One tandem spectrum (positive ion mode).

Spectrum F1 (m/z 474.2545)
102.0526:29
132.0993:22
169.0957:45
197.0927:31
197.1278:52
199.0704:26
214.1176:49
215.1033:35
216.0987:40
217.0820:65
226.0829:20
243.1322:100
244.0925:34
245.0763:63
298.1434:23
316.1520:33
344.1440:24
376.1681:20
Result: Ion C20H36N5O8+, likely [M+H]+ of C20H35N5O8; structure open. RT = 2.2 min.
Annotated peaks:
  169.0957 = C8H13N2O2+
  197.1278 = C10H17N2O2+
  199.0704 = C8H11N2O4+
  214.1176 = C9H16N3O3+
  243.1322 = C11H19N2O4+
  245.0763 = C9H13N2O6+
  298.1434 = C18H20NO3+ loss of C2H16N4O5
  316.1520 = C18H22NO4+ loss of C2H14N4O4
  376.1681 = C15H26N3O8+ loss of C5H10N2

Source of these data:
Source: Staphylococcus aureus
Mass spectrometer: impact
Study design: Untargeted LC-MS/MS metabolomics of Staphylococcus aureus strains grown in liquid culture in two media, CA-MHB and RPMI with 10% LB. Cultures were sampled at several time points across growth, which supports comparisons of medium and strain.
This injection: strain: D592; method: positive polarity, MS2; time: 1.50 h; medium: CA-MHB
Data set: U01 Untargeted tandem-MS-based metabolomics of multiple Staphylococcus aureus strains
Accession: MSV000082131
